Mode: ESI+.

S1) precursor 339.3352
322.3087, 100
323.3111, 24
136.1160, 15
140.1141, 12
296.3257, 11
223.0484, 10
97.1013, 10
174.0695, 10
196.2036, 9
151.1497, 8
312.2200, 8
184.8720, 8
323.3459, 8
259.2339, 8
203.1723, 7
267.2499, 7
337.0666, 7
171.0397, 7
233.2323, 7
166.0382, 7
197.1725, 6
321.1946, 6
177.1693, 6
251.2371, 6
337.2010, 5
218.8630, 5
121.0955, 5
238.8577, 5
Ion C21H43N2O+, likely [M+H]+ of C21H42N2O; structure open. Confidence 0.94. Eluted at 355 s.
Assigned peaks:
- 322.3087: C21H40NO+ (loss of NH3)
- 251.2371: C17H31O+ (loss of C4H12N2)
- 97.1013: C7H13+

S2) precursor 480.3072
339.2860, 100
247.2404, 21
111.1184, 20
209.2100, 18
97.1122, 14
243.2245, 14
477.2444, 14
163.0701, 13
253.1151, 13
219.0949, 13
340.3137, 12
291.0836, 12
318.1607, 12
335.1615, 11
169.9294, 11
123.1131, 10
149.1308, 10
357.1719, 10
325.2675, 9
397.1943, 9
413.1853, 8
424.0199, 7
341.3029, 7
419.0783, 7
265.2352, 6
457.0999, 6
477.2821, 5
Level 3: LPE 18:1 | C23H46NO7P | [M+H]+. Eluted at 361 s.
Assigned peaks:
- 341.3029: C21H41O3+
- 335.1615: C15H28O6P+
- 247.2404: C18H31+

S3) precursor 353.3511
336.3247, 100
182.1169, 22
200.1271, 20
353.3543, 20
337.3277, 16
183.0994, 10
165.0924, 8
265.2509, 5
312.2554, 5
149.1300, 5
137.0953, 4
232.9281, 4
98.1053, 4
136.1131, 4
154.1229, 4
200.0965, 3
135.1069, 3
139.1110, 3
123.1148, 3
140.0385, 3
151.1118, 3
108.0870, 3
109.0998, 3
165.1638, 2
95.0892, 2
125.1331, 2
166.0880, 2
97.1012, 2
Ion C22H45N2O+, likely [M+H]+ of C22H44N2O; structure open. Confidence 0.99. Eluted at 369 s.
Assigned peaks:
- 353.3543: precursor
- 336.3247: C22H42NO+ (loss of NH3)
- 265.2509: C18H33O+ (loss of C4H12N2)
- 137.0953: C9H13O+

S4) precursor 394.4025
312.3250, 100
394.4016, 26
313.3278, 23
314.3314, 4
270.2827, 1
Ion C26H52NO+, likely [M+H]+ of C26H51NO; structure open. Confidence 0.94. Eluted at 558 s.
Chance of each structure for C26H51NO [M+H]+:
- CCCCCCCCCCCCCCCCCCCC(=O)NC1CCCCC1 (in silico): 0.17
- not listed: 0.83
Assigned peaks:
- 394.4016: precursor
- 312.3250: C20H42NO+ (loss of C6H10)

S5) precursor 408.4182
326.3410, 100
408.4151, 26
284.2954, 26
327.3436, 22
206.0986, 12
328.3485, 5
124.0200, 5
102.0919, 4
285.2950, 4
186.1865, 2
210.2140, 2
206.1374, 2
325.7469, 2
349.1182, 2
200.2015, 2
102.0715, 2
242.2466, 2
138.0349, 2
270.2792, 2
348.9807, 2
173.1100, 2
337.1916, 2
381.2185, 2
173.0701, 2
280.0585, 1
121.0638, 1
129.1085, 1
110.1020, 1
Ion C27H54NO+, likely [M+H]+ of C27H53NO; structure open. Class: Fatty Acyls. Confidence 0.94. Eluted at 576 s.
Assigned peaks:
- 326.3410: C21H44NO+ (loss of C6H10)
- 284.2954: C18H38NO+
- 102.0919: C5H12NO+

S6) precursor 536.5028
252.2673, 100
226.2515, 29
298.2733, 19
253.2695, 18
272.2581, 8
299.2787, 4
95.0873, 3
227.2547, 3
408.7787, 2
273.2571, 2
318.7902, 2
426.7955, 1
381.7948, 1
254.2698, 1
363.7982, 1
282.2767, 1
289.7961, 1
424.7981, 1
The ion is C34H66NO3+. Confidence 0.99. Eluted at 599 s.
Chance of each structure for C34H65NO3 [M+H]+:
- 2-(hexadecanoylamino)octadec-4-enoic acid, CCCCCCCCCCCCCC=CCC(NC(=O)CCCCCCCCCCCCCCC)C(=O)O: 0.28
- N-[(1E,3E)-1,2-dihydroxyoctadeca-1,3-dienyl]hexadecanamide, CCCCCCCCCCCCCCC=CC(O)=C(O)NC(=O)CCCCCCCCCCCCCCC: 0.04
- CCCCCCCCC=CCCCCCCCC(=O)NC(CCCCCCCCCCCCCC)C(=O)O (in silico): 0.03
- not listed: 0.65
Assigned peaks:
- 298.2733: C18H36NO2+
- 272.2581: C16H34NO2+
- 252.2673: C17H34N+
- 226.2515: C15H32N+

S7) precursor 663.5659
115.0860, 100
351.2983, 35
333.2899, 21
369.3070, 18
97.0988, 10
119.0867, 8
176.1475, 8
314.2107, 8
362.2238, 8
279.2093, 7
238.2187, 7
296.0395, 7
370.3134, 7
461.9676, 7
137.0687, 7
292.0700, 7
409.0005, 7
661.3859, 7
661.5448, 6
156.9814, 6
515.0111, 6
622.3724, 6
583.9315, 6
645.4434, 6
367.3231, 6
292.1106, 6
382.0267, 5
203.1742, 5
The ion is C40H75N2O5+. Confidence 0.92. Eluted at 608 s.
Assigned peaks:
- 367.3231: C23H43O3+
- 351.2983: C21H39N2O2+
- 333.2899: C21H37N2O+
- 314.2107: C20H28NO2+
- 279.2093: C21H27+
- 238.2187: C15H28NO+
- 203.1742: C10H23N2O2+
- 119.0867: C9H11+
- 115.0860: C5H11N2O+

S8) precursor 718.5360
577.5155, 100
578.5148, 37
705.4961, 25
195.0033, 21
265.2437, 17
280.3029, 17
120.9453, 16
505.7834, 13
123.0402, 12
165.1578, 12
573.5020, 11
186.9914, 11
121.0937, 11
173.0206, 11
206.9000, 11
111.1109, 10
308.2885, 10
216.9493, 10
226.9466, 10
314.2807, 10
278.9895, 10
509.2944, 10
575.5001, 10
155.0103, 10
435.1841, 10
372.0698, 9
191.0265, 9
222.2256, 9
Level 3: PE 34:1 | C39H76NO8P | [M+H]+. Eluted at 731 s.
Assigned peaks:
- 578.5148: C36H68NO4+
- 577.5155: C37H69O4+
- 573.5020: C34H70O4P+
- 173.0206: C3H10O6P+
- 155.0103: C3H8O5P+

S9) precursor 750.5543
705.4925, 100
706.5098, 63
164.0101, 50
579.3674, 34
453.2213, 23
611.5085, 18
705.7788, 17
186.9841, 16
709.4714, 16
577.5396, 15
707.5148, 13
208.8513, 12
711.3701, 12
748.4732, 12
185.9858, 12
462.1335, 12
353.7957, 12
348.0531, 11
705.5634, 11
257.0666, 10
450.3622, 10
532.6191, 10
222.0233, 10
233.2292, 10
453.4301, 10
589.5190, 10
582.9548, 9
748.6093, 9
Not annotated. Eluted at 731 s.

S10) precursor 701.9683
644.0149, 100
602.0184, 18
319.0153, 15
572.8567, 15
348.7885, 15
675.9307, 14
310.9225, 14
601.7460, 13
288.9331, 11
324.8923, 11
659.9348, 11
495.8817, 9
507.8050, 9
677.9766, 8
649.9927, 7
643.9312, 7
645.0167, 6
Ion C20H23BrFKNO18+; neutral C20H23BrFNO18, RDBE 9; structure open. Eluted at 833 s.
Assigned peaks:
- 659.9348: C18H19BrFKO18+•
- 644.0149: C20H23BrNO18+ (loss of FK)
- 643.9312: C17H17BrFKNO17+ (loss of C3H6O)
- 602.0184: C19H22BrFNO15+ (loss of CHKO3)
- 572.8567: C13H8BrFKO17+
- 495.8817: C9H7BrNO18+

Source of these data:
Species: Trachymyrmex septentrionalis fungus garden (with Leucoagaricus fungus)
Acquired on: maXis
Method: UPLC C18 reversed phase, maXis Q-TOF, ESI positive
Latitude and longitude as deposited: 34.39 N, 79.00 W
Extract: dichloromethane-methanol 2:1
Health: healthy
Material: fungus garden
Setting: North Carolina (colony collection site)
Title: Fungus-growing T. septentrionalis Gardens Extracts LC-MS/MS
